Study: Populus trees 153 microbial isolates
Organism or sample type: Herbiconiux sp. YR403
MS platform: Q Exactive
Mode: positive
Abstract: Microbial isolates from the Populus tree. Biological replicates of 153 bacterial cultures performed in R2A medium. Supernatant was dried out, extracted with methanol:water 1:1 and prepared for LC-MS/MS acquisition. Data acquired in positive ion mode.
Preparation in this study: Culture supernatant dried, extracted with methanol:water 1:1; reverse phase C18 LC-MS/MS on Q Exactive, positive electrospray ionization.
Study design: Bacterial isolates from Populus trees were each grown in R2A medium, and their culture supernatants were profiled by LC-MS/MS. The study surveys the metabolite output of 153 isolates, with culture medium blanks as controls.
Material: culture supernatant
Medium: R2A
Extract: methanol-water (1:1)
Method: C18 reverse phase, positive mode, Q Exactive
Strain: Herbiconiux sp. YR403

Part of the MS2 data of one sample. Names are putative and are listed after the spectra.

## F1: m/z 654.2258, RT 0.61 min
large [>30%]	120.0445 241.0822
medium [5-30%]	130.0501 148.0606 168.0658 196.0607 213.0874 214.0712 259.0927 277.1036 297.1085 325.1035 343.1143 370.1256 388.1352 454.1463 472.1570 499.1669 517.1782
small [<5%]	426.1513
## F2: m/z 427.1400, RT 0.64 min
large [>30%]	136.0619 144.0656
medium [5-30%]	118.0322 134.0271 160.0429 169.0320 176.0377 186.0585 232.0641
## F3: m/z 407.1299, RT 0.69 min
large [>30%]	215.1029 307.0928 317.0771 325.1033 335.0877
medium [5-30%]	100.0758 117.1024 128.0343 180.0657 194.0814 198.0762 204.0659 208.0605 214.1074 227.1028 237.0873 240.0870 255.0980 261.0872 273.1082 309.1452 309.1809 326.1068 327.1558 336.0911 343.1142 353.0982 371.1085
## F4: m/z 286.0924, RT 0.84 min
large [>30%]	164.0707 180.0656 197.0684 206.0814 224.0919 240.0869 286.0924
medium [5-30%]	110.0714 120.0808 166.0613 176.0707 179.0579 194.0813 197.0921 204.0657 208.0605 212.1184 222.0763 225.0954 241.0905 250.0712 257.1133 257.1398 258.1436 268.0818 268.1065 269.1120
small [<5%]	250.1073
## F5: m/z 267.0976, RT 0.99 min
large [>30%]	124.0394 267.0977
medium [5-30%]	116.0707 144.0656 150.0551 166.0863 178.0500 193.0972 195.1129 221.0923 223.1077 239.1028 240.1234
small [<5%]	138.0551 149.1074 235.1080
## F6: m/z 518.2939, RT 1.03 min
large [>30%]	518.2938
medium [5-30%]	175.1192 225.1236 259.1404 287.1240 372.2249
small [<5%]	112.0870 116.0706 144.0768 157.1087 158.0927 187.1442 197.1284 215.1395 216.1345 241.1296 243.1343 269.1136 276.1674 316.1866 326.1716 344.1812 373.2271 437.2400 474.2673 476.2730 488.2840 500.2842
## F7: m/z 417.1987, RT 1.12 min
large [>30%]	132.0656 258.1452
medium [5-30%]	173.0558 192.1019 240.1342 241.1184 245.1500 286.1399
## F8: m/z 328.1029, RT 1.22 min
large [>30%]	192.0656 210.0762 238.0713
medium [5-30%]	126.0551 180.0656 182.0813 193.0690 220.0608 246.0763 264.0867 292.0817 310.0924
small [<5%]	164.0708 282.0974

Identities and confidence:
F1 (654.2258): Ion C27H36N5O14+, likely [M+H]+ of C27H35N5O14; structure open. Class: Carboxylic acids and derivatives.
Possible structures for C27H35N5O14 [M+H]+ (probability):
22% Nc1ccc(C(=O)NC(CCC(=O)NC(CCC(=O)NC(CCC(=O)NC(CCC(=O)O)C(=O)O)C(=O)O)C(=O)O)C(=O)O)cc1 (in silico)
78% other
Peak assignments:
120.0445: C7H6NO+
130.0501: C5H8NO3+
148.0606: C5H10NO4+
168.0658: C8H10NO3+
196.0607: C9H10NO4+
213.0874: C9H13N2O4+
214.0712: C9H12NO5+
241.0822: C10H13N2O5+
259.0927: C10H15N2O6+
277.1036: C10H17N2O7+
297.1085: C13H17N2O6+
325.1035: C14H17N2O7+
343.1143: C14H19N2O8+
370.1256: C15H20N3O8+
388.1352: C15H22N3O9+
426.1513: C18H24N3O9+
454.1463: C19H24N3O10+
472.1570: C19H26N3O11+
499.1669: C20H27N4O11+
517.1782: C20H29N4O12+
F2 (427.1400): Ion C16H23N6O6S+, likely [M+H]+ of C16H22N6O6S; structure open.
Possible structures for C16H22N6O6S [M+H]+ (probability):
21% CC(=O)NC(CCSCC1OC(n2cnc3c(N)ncnc32)C(O)C1O)C(=O)O (in silico)
79% other
Peak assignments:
118.0322: C4H8NOS+
134.0271: C4H8NO2S+
136.0619: C5H6N5+
144.0656: C6H10NO3+
160.0429: C6H10NO2S+
169.0320: C8H9O2S+
176.0377: C6H10NO3S+
186.0585: C8H12NO2S+
232.0641: C9H14NO4S+
F3 (407.1299): Ion C15H23N2O11+, likely [M+H]+ of C15H22N2O11; structure open.
Peak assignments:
100.0758: C5H10NO+
117.1024: C5H13N2O+
128.0343: C5H6NO3+
180.0657: C9H10NO3+
194.0814: C10H12NO3+
198.0762: C9H12NO4+
204.0659: C11H10NO3+
208.0605: C10H10NO4+
214.1074: C10H16NO4+
215.1029: C9H15N2O4+
227.1028: C10H15N2O4+
237.0873: C11H13N2O4+
240.0870: C11H14NO5+
255.0980: C11H15N2O5+
261.0872: C13H13N2O4+
273.1082: C11H17N2O6+
307.0928: C14H15N2O6+
317.0771: C15H13N2O6+ (H10O5 lost)
325.1033: C14H17N2O7+ (CH6O4 lost)
335.0877: C15H15N2O7+ (H8O4 lost)
343.1142: C14H19N2O8+ (CH2O2 + H2O lost)
353.0982: C15H17N2O8+ (3 H2O lost)
371.1085: C15H19N2O9+ (2 H2O lost)
F4 (286.0924): Ion C12H16NO7+, likely [M+H]+ of C12H15NO7; structure open.
Peak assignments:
120.0808: C8H10N+
164.0707: C9H10NO2+
176.0707: C10H10NO2+
180.0656: C9H10NO3+
194.0813: C10H12NO3+ (C2H4O4 lost)
197.0684: C9H11NO4+•
204.0657: C11H10NO3+ (CH6O4 lost)
206.0814: C11H12NO3+ (CH4O4 lost)
208.0605: C10H10NO4+ (C2H6O3 lost)
222.0763: C11H12NO4+ (CH2O2 + H2O lost)
224.0919: C11H14NO4+ (CH2O3 lost)
240.0869: C11H14NO5+ (CH2O2 lost)
250.0712: C12H12NO5+ (2 H2O lost)
268.0818: C12H14NO6+ (H2O lost)
286.0924: precursor
F5 (267.0976): Ion C12H15N2O5+, likely [M+H]+ of C12H14N2O5; structure open.
Peak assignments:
116.0707: C5H10NO2+
124.0394: C6H6NO2+
138.0551: C7H8NO2+
144.0656: C6H10NO3+
149.1074: C9H13N2+
150.0551: C8H8NO2+
166.0863: C9H12NO2+
178.0500: C9H8NO3+ (C3H7NO2 lost)
193.0972: C10H13N2O2+ (C2H2O3 lost)
195.1129: C10H15N2O2+ (C2O3 lost)
221.0923: C11H13N2O3+ (CH2O2 lost)
223.1077: C11H15N2O3+ (CO2 lost)
239.1028: C11H15N2O4+ (CO lost)
267.0977: precursor
F6 (518.2939): Ion C21H40N7O8+, likely [M+H]+ of C21H39N7O8; structure open.
Peak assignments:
112.0870: C5H10N3+
116.0706: C5H10NO2+
144.0768: C5H10N3O2+
157.1087: C6H13N4O+
158.0927: C6H12N3O2+
175.1192: C6H15N4O2+
187.1442: C9H19N2O2+
197.1284: C10H17N2O2+
215.1395: C10H19N2O3+
216.1345: C9H18N3O3+
225.1236: C11H17N2O3+
241.1296: C10H17N4O3+
243.1343: C11H19N2O4+
259.1404: C10H19N4O4+
269.1136: C12H17N2O5+
276.1674: C10H22N5O4+
287.1240: C12H19N2O6+
316.1866: C14H26N3O5+
326.1716: C15H24N3O5+
344.1812: C15H26N3O6+
372.2249: C16H30N5O5+
474.2673: C19H36N7O7+ (C2H4O lost)
476.2730: C20H38N5O8+ (CH2N2 lost)
488.2840: C20H38N7O7+ (CH2O lost)
500.2842: C21H38N7O7+ (H2O lost)
518.2938: precursor
F7 (417.1987): Ion C17H29N4O8+, likely [M+H]+ of C17H28N4O8; structure open.
Possible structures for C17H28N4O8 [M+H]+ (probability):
15% CCC(C)C(NC(=O)C(CC(=O)O)NC(=O)CN)C(=O)N1CC(O)CC1C(=O)O (in silico)
85% other
Peak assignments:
132.0656: C5H10NO3+
173.0558: C6H9N2O4+
192.1019: C11H14NO2+
240.1342: C11H18N3O3+
241.1184: C11H17N2O4+
245.1500: C11H21N2O4+
258.1452: C11H20N3O4+
286.1399: C12H20N3O5+
F8 (328.1029): Ion C14H18NO8+, likely [M+H]+ of C14H17NO8; structure open.
Peak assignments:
126.0551: C6H8NO2+
164.0708: C9H10NO2+
180.0656: C9H10NO3+
182.0813: C9H12NO3+
192.0656: C10H10NO3+
210.0762: C10H12NO4+
220.0608: C11H10NO4+
238.0713: C11H12NO5+ (C3H6O3 lost)
246.0763: C13H12NO4+ (CH6O4 lost)
264.0867: C13H14NO5+ (CH2O2 + H2O lost)
282.0974: C13H16NO6+ (CH2O2 lost)
292.0817: C14H14NO6+ (2 H2O lost)
310.0924: C14H16NO7+ (H2O lost)
